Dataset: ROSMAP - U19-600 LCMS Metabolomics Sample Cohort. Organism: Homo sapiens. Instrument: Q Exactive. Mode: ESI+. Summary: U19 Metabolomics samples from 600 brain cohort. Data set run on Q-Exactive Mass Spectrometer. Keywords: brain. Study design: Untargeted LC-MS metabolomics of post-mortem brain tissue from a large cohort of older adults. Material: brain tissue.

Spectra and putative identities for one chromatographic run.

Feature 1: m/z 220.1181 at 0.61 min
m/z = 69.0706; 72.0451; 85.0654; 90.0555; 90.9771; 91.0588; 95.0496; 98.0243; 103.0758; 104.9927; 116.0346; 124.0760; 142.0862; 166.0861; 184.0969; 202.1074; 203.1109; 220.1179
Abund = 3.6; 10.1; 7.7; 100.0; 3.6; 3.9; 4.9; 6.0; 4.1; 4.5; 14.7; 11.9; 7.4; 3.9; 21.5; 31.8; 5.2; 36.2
ion = C5H9+; C3H6NO+; C5H9O+; C3H8NO2+; -; -; C6H7O+; C4H4NO2+; C5H11O2+; -; C4H6NO3+; C7H10NO+; C7H12NO2+; C9H12NO2+; C9H14NO3+; C9H16NO4+; -; C9H18NO5+ precursor
Annotation: Neutral formula C9H17NO5 ([M+H]+); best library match pantothenic acid, SMILES OC(C(=O)NCCC(=O)O)C(C)(C)CO. A positional isomer or stereoisomer could give the same spectrum.

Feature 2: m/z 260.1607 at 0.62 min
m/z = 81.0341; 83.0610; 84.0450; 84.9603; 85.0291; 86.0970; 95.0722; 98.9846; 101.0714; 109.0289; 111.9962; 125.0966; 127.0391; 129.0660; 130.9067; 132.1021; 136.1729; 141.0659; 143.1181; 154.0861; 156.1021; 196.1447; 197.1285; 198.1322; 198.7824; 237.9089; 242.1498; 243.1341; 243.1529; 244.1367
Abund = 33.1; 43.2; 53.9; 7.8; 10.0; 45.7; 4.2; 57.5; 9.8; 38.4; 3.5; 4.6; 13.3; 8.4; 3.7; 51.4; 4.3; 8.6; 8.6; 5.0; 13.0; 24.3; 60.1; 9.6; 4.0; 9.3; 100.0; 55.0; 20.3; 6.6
ion = C5H5O+; C4H7N2+; C4H6NO+; -; C4H5O2+; C5H12N+; -; -; C4H9N2O+; C6H5O2+; -; C8H13O+; C6H7O3+; C5H9N2O2+; -; C6H14NO2+; -; C6H9N2O2+; C7H15N2O+; C8H12NO2+; C8H14NO2+; C10H18N3O+; C10H17N2O2+; -; -; -; C11H20N3O3+; C11H19N2O4+; -; -
Annotation: Likely formula C11H21N3O4 ([M+H]+, ion C11H22N3O4+). (p = 0.95).
Ranked candidates for C11H21N3O4 [M+H]+: 0.10 Gln-Ile, CCC(C)C(NC(=O)C(N)CCC(N)=O)C(=O)O; 0.06 Gln-Leu, CC(C)CC(NC(=O)C(N)CCC(N)=O)C(=O)O; 0.84 not listed

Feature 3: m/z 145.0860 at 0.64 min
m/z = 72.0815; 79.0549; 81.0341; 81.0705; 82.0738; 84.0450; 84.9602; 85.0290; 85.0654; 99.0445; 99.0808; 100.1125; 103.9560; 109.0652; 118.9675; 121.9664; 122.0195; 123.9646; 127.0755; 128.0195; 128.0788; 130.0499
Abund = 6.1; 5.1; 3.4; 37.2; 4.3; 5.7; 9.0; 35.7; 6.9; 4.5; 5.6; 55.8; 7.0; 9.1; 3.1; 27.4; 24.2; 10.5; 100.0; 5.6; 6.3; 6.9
ion = -; C6H7+; -; C6H9+; -; -; -; C4H5O2+; C5H9O+; C5H7O2+; C6H11O+; -; -; C7H9O+; -; -; -; -; C7H11O2+; -; -; -
Annotation: Likely formula C7H12O3 ([M+H]+, ion C7H13O3+). (p = 0.97)

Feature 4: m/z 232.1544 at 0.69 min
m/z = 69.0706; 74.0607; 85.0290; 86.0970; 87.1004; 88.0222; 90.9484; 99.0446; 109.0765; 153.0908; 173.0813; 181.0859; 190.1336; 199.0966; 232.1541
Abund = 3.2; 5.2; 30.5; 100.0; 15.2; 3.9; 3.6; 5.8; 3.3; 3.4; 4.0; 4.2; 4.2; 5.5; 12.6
ion = -; C3H8NO+; C4H5O2+; C5H12N+; -; -; -; C5H7O2+; -; -; C8H13O4+; -; -; -; C11H22NO4+ precursor
Annotation: Ion formula C11H22NO4+; adduct and structure open. (p = 1.00)

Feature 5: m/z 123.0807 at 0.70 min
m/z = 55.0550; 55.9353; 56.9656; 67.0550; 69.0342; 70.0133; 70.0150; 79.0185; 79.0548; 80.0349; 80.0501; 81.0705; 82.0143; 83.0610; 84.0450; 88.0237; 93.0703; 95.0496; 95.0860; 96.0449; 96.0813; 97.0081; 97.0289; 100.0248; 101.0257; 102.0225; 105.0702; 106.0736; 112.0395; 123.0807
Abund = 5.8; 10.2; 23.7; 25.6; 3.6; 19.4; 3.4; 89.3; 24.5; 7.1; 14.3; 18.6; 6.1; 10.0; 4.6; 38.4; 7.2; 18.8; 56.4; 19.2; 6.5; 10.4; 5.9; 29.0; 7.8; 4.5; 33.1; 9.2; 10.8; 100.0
ion = C4H7+; -; -; C5H7+; C4H5O+; -; -; C5H3O+; C6H7+; -; -; C6H9+; -; -; -; -; C7H9+; C6H7O+; C7H11+; -; -; -; -; -; -; -; C8H9+; -; -; C8H11O+ precursor
Annotation: Likely formula C8H10O ([M+H]+, ion C8H11O+). (p = 0.93)

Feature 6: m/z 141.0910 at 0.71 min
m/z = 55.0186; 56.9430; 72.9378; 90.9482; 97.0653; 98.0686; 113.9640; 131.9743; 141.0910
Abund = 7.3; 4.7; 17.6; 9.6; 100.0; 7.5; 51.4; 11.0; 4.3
ion = C3H3O+; -; -; -; C6H9O+; -; -; -; C8H13O2+ precursor
Annotation: Ion formula C8H13O2+; adduct and structure open. (p = 1.00).
Ranked candidates for C8H12O2 [M+H]+: 0.23 ethenyl hex-2-enoate, C=COC(=O)C=CCCC; 0.07 6-ethenoxyhex-1-en-3-one, C=COCCCC(=O)C=C; 0.05 CCCC=CC(=O)CC=O (in silico); 0.04 5-oxooct-6-enal, CC=CC(=O)CCCC=O; 0.04 ethenyl 4-methylpent-2-enoate, C=COC(=O)C=CC(C)C; 0.57 not listed

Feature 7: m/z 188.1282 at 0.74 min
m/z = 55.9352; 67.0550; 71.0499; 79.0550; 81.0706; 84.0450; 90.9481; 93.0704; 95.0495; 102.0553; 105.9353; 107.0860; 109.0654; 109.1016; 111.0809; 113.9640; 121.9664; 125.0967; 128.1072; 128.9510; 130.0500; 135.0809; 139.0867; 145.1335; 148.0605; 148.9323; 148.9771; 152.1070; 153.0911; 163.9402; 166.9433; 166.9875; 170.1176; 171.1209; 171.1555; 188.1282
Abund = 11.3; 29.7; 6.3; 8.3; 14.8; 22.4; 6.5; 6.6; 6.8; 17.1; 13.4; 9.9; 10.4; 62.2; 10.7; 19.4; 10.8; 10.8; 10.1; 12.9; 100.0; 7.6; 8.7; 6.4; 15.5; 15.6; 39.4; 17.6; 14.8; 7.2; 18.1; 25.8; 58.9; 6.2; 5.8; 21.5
ion = -; C5H7+; C4H7O+; C6H7+; C6H9+; C4H6NO+; -; C7H9+; C6H7O+; C4H8NO2+; -; C8H11+; C7H9O+; C8H13+; C7H11O+; -; -; C8H13O+; C7H14NO+; -; C5H8NO3+; C9H11O+; -; -; -; -; -; C9H14NO+; C9H13O2+; -; -; -; C9H16NO2+; -; -; C9H18NO3+ precursor
Annotation: Ion formula C9H18NO3+; adduct and structure open. (p = 0.98).
Ranked candidates for C9H17NO3 [M+H]+: 0.21 8-amino-7-oxononanoic acid, CC(N)C(=O)CCCCCC(=O)O; 0.79 not listed

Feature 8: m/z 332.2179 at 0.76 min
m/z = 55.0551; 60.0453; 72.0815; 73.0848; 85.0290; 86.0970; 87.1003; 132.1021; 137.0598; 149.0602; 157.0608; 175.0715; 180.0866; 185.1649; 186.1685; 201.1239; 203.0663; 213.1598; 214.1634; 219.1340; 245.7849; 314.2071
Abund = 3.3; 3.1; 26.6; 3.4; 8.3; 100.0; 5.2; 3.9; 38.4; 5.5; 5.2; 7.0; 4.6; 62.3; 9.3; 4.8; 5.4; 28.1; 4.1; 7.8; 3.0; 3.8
ion = -; -; C4H10N+; -; C4H5O2+; C5H12N+; -; -; C8H9O2+; C9H9O2+; C6H9N2O3+; C6H11N2O4+; C6H14NO5+; C10H21N2O+; -; C9H17N2O3+; C7H11N2O5+; C11H21N2O2+; -; C9H19N2O4+; -; -
Annotation: Likely formula C15H29N3O5 ([M+H]+, ion C15H30N3O5+). (p = 0.95).
Ranked candidates for C15H29N3O5 [M+H]+: 0.08 Leu-Val-Thr, CC(C)CC(N)C(=O)NC(C(=O)NC(C(=O)O)C(C)O)C(C)C; 0.03 Ile-Val-Thr, CCC(C)C(N)C(=O)NC(C(=O)NC(C(=O)O)C(C)O)C(C)C; 0.89 not listed

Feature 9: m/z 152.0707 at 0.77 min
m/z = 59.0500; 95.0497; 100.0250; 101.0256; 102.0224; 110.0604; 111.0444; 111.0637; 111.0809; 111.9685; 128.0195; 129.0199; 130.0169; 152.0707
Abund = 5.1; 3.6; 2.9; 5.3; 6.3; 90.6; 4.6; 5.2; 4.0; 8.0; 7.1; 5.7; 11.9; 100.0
ion = C3H7O+; -; -; -; -; C6H8NO+; C6H7O2+; -; -; -; -; -; -; C8H10NO2+ precursor
Annotation: Best structure, with high confidence: Acetaminophen, CC(=O)Nc1ccc(O)cc1 (C8H9NO2, [M+H]+). (p = 0.91).
Ranked candidates for C8H9NO2 [M+H]+: 0.91 Acetaminophen, CC(=O)Nc1ccc(O)cc1; 0.09 not listed

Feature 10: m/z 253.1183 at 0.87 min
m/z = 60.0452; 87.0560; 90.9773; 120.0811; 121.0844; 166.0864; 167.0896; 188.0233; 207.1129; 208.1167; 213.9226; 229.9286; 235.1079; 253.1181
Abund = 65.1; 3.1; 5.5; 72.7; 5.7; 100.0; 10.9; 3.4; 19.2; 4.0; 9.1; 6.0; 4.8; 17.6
ion = C2H6NO+; -; -; C8H10N+; -; C9H12NO2+; -; -; C11H15N2O2+; -; -; -; C12H15N2O3+; C12H17N2O4+ precursor
Annotation: [M+H]+ of C12H16N2O4: Ser-phe, NC(CO)C(=O)NC(Cc1ccccc1)C(=O)O, or an isomer much like it. Class: Carboxylic acids and derivatives. (p = 0.93).
Ranked candidates for C12H16N2O4 [M+H]+: 0.93 Ser-phe, NC(CO)C(=O)NC(Cc1ccccc1)C(=O)O; 0.07 not listed

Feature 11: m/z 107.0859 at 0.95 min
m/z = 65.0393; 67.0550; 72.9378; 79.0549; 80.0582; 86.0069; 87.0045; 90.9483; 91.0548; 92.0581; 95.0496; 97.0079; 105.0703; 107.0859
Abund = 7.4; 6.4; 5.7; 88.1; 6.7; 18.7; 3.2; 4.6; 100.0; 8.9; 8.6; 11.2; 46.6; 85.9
ion = C5H5+; C5H7+; -; C6H7+; -; -; -; -; C7H7+; -; -; -; -; C8H11+ precursor
Annotation: Ion formula C8H11+; adduct and structure open. (p = 1.00).
Ranked candidates for C8H12O [M+H-H2O]+: 0.07 2,5-dimethylcyclohexa-2,4-dien-1-ol, CC1=CC=C(C)C(O)C1; 0.06 1,5-dimethylcyclohexa-2,4-dien-1-ol, CC1=CC=CC(C)(O)C1; 0.05 1,4-dimethylcyclohexa-2,4-dien-1-ol, CC1=CCC(C)(O)C=C1; 0.82 not listed

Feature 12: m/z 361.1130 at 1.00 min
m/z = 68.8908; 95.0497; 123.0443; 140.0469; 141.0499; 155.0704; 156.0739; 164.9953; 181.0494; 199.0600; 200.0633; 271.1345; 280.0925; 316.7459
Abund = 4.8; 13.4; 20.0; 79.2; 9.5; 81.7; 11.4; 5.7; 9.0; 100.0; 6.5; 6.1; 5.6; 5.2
ion = -; C6H7O+; C7H7O2+; C7H8O3+•; -; C8H11O3+; -; -; C9H9O4+; C9H11O5+; -; -; -; -
Annotation: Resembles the [M+H]+ spectrum of 1-O-(3,4,5-Trimethoxybenzoyl)-b-D-glucopyranoside (COc1cc(C(=O)OC2OC(CO)C(O)C(O)C2O)cc(OC)c1OC, m/z 375.1286); the precursor differs by -CH2. (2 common, 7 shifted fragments) Likely C15H20O10, observed as [M+H]+. Treat the relationship as a lead only.
